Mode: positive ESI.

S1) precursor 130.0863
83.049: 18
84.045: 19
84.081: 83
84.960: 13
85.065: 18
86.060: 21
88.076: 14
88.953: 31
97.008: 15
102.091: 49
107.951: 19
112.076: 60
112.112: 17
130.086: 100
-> Ion C6H12NO2+, likely [M+H]+ of C6H11NO2; structure open. Confidence 0.81. RT 113 s.

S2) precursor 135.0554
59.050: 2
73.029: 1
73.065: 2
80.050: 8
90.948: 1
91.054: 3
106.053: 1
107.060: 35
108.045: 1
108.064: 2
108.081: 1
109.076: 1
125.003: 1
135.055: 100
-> The ion is C7H7N2O+. Confidence 1.00. RT 118 s.

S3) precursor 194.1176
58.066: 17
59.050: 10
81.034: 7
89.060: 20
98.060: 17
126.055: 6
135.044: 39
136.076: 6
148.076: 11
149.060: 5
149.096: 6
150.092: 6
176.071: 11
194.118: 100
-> The ion is C11H16NO2+. Confidence 0.99. RT 128 s.
Candidates, with the chance of each: 21% (3-carboxyphenyl)methyl-trimethylazanium, C[N+](C)(C)Cc1cccc(C(=O)O)c1 as [M]+; 15% (4-carboxyphenyl)methyl-trimethylazanium, C[N+](C)(C)Cc1ccc(C(=O)O)cc1 as [M]+; 8% 1,3-Benzodioxolylbutanamine, CCC(N)Cc1ccc2c(c1)OCO2 as [M+H]+; 3% C[N+](C)(C)Cc1ccc2c(c1)OCO2 as [M]+ (in silico); 53% other

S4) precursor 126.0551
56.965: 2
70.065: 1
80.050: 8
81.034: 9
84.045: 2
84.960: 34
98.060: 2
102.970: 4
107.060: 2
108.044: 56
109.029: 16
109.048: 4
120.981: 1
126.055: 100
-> Ion C6H8NO2+, likely [M+H]+ of C6H7NO2; structure open. Confidence 0.96. RT 111 s.
Candidates for C6H7NO2 [M+H]+, with the chance of each: 6% 4-aminobenzene-1,3-diol, Nc1ccc(O)cc1O; 6% 4-Aminocatechol, Nc1ccc(O)c(O)c1; 6% 3-aminobenzene-1,2-diol, Nc1cccc(O)c1O; 5% 2-aminobenzene-1,3-diol, Nc1c(O)cccc1O; 4% aminohydroquinone, Nc1cc(O)ccc1O; 73% other

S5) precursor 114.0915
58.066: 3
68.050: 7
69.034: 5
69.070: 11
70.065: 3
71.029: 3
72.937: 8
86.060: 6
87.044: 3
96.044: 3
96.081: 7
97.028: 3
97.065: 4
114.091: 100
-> The ion is C6H12NO+. Confidence 1.00. RT 112 s.

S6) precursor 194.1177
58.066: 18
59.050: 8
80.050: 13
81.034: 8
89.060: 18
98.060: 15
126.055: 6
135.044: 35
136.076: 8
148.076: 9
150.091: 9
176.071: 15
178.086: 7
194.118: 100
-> The ion is C11H16NO2+. Confidence 0.99. RT 107 s.
Candidates, with the chance of each: 21% (3-carboxyphenyl)methyl-trimethylazanium, C[N+](C)(C)Cc1cccc(C(=O)O)c1 as [M]+; 15% (4-carboxyphenyl)methyl-trimethylazanium, C[N+](C)(C)Cc1ccc(C(=O)O)cc1 as [M]+; 8% 1,3-Benzodioxolylbutanamine, CCC(N)Cc1ccc2c(c1)OCO2 as [M+H]+; 3% C[N+](C)(C)Cc1ccc2c(c1)OCO2 as [M]+ (in silico); 53% other

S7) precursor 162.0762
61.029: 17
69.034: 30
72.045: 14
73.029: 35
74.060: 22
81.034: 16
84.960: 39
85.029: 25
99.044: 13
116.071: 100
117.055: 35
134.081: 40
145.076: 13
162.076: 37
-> The ion is C6H12NO4+. Confidence 1.00. RT 115 s.

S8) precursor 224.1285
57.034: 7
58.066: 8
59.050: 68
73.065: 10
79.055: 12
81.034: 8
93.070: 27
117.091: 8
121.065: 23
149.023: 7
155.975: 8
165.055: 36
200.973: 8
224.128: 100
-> The ion is C12H18NO3+. Confidence 1.00. RT 150 s.

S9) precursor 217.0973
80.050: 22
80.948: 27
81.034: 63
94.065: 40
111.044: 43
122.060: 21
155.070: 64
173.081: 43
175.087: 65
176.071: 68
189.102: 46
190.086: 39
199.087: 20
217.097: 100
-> The ion is C12H13N2O2+. Confidence 0.99. RT 114 s.

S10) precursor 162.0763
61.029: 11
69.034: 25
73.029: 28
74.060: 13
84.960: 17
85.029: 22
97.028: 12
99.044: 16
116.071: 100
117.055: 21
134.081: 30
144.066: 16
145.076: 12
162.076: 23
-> The ion is C6H12NO4+. Confidence 1.00. RT 126 s.

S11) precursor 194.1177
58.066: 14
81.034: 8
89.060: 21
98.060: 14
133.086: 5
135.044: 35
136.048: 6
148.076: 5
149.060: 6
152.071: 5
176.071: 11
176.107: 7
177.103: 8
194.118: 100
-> The ion is C11H16NO2+. Confidence 0.99. RT 160 s.
Candidates, with the chance of each: 22% (3-carboxyphenyl)methyl-trimethylazanium, C[N+](C)(C)Cc1cccc(C(=O)O)c1 as [M]+; 15% (4-carboxyphenyl)methyl-trimethylazanium, C[N+](C)(C)Cc1ccc(C(=O)O)cc1 as [M]+; 8% 1,3-Benzodioxolylbutanamine, CCC(N)Cc1ccc2c(c1)OCO2 as [M+H]+; 3% C[N+](C)(C)Cc1ccc2c(c1)OCO2 as [M]+ (in silico); 52% other

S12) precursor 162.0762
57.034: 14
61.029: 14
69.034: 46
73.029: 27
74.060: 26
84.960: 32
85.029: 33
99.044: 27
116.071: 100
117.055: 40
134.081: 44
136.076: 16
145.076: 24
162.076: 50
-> The ion is C6H12NO4+. Confidence 1.00. RT 105 s.

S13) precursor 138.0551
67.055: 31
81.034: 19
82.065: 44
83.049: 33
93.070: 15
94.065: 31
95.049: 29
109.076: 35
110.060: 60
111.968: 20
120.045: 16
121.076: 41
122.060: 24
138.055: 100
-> The ion is C7H8NO2+. Confidence 0.99. RT 123 s.

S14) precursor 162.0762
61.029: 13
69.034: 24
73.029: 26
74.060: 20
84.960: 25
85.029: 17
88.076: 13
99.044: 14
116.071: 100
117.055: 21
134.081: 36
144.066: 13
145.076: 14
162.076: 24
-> The ion is C6H12NO4+. Confidence 1.00. RT 136 s.

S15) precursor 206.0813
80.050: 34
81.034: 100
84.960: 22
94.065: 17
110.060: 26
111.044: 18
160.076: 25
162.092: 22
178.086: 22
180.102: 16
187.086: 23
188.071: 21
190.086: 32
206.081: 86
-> The ion is C11H12NO3+. Confidence 0.99. RT 107 s.

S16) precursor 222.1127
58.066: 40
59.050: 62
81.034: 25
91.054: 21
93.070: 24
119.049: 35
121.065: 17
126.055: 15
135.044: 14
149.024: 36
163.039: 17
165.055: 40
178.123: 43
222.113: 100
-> The ion is C12H16NO3+. Confidence 0.99. RT 151 s.

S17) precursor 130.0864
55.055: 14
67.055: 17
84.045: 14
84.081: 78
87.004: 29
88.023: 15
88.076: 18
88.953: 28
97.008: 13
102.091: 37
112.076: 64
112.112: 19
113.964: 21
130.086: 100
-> Ion C6H12NO2+, likely [M+H]+ of C6H11NO2; structure open. Confidence 0.84. RT 156 s.

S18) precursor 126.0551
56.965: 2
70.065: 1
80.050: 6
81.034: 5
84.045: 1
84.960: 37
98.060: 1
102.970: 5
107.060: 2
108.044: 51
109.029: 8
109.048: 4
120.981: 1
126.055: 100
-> Ion C6H8NO2+, likely [M+H]+ of C6H7NO2; structure open. Class: Phenols. Confidence 0.96. RT 142 s.
Candidates for C6H7NO2 [M+H]+, with the chance of each: 6% 4-aminobenzene-1,3-diol, Nc1ccc(O)cc1O; 6% 4-Aminocatechol, Nc1ccc(O)c(O)c1; 6% 3-aminobenzene-1,2-diol, Nc1cccc(O)c1O; 5% 2-aminobenzene-1,3-diol, Nc1c(O)cccc1O; 4% aminohydroquinone, Nc1cc(O)ccc1O; 73% other

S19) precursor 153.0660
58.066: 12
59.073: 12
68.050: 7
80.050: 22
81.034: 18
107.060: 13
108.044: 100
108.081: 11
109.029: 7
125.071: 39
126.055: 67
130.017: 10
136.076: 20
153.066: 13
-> Ion C7H9N2O2+, likely [M+H]+ of C7H8N2O2; structure open. Confidence 0.85. RT 114 s.

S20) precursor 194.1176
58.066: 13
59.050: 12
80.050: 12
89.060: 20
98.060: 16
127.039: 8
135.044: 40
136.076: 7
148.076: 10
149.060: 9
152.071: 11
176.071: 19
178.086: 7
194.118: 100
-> The ion is C11H16NO2+. Confidence 0.99. RT 118 s.
Candidates, with the chance of each: 21% (3-carboxyphenyl)methyl-trimethylazanium, C[N+](C)(C)Cc1cccc(C(=O)O)c1 as [M]+; 15% (4-carboxyphenyl)methyl-trimethylazanium, C[N+](C)(C)Cc1ccc(C(=O)O)cc1 as [M]+; 8% 1,3-Benzodioxolylbutanamine, CCC(N)Cc1ccc2c(c1)OCO2 as [M+H]+; 3% C[N+](C)(C)Cc1ccc2c(c1)OCO2 as [M]+ (in silico); 53% other

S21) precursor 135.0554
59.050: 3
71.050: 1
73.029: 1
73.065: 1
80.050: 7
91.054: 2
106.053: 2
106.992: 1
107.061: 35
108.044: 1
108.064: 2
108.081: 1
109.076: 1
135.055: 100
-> The ion is C7H7N2O+. Confidence 1.00. RT 108 s.

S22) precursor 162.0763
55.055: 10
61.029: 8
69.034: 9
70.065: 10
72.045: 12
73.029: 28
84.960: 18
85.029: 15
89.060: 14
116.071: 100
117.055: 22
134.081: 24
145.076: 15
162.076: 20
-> The ion is C6H12NO4+. Confidence 1.00. RT 147 s.

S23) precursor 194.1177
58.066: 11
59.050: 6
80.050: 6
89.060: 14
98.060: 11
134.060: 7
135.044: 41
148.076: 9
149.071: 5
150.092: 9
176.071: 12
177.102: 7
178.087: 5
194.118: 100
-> The ion is C11H16NO2+. Confidence 0.99. RT 149 s.
Candidates, with the chance of each: 21% (3-carboxyphenyl)methyl-trimethylazanium, C[N+](C)(C)Cc1cccc(C(=O)O)c1 as [M]+; 15% (4-carboxyphenyl)methyl-trimethylazanium, C[N+](C)(C)Cc1ccc(C(=O)O)cc1 as [M]+; 8% 1,3-Benzodioxolylbutanamine, CCC(N)Cc1ccc2c(c1)OCO2 as [M+H]+; 3% C[N+](C)(C)Cc1ccc2c(c1)OCO2 as [M]+ (in silico); 53% other

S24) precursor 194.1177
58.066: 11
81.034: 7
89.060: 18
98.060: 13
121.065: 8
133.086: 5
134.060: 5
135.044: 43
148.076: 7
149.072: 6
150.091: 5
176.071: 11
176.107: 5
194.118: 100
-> The ion is C11H16NO2+. Confidence 0.99. RT 138 s.
Candidates, with the chance of each: 21% (3-carboxyphenyl)methyl-trimethylazanium, C[N+](C)(C)Cc1cccc(C(=O)O)c1 as [M]+; 15% (4-carboxyphenyl)methyl-trimethylazanium, C[N+](C)(C)Cc1ccc(C(=O)O)cc1 as [M]+; 8% 1,3-Benzodioxolylbutanamine, CCC(N)Cc1ccc2c(c1)OCO2 as [M+H]+; 3% C[N+](C)(C)Cc1ccc2c(c1)OCO2 as [M]+ (in silico); 53% other

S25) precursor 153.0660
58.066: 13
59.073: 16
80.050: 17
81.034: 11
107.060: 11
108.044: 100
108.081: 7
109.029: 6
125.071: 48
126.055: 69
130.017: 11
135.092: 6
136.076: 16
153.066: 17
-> Ion C7H9N2O2+, likely [M+H]+ of C7H8N2O2; structure open. Confidence 0.85. RT 144 s.

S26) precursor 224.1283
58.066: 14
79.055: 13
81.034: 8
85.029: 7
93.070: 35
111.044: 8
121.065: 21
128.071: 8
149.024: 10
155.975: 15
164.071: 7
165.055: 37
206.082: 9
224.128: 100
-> The ion is C12H18NO3+. Confidence 0.99. RT 125 s.

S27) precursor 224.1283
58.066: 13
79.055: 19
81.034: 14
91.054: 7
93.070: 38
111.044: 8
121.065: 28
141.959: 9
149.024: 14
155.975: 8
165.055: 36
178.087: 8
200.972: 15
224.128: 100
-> The ion is C12H18NO3+. Confidence 0.99. RT 140 s.

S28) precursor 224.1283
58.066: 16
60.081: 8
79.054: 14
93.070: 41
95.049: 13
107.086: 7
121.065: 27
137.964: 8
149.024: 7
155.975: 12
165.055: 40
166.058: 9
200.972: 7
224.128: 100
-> The ion is C12H18NO3+. Confidence 1.00. RT 161 s.

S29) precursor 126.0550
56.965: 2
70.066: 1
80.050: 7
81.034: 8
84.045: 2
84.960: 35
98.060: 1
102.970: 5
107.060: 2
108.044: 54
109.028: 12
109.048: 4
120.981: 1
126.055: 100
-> Ion C6H8NO2+, likely [M+H]+ of C6H7NO2; structure open. Class: Phenols. Confidence 0.96. RT 122 s.
Candidates for C6H7NO2 [M+H]+, with the chance of each: 11% 4-aminobenzene-1,3-diol, Nc1ccc(O)cc1O; 11% 4-Aminocatechol, Nc1ccc(O)c(O)c1; 7% 3-aminobenzene-1,2-diol, Nc1cccc(O)c1O; 5% 2-aminobenzene-1,3-diol, Nc1c(O)cccc1O; 4% aminohydroquinone, Nc1cc(O)ccc1O; 62% other

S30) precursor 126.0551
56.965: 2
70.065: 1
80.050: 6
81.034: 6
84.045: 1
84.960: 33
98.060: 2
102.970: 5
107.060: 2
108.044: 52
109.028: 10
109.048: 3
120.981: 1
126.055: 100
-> Ion C6H8NO2+, likely [M+H]+ of C6H7NO2; structure open. Class: Phenols. Confidence 0.96. RT 132 s.
Candidates for C6H7NO2 [M+H]+, with the chance of each: 11% 4-aminobenzene-1,3-diol, Nc1ccc(O)cc1O; 11% 4-Aminocatechol, Nc1ccc(O)c(O)c1; 7% 3-aminobenzene-1,2-diol, Nc1cccc(O)c1O; 5% 2-aminobenzene-1,3-diol, Nc1c(O)cccc1O; 4% aminohydroquinone, Nc1cc(O)ccc1O; 62% other

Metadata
Mass spectrometer: Q Exactive
Sample metadata: run type: blank; method: solvent blank
Tags: Human milk, Breastmilk
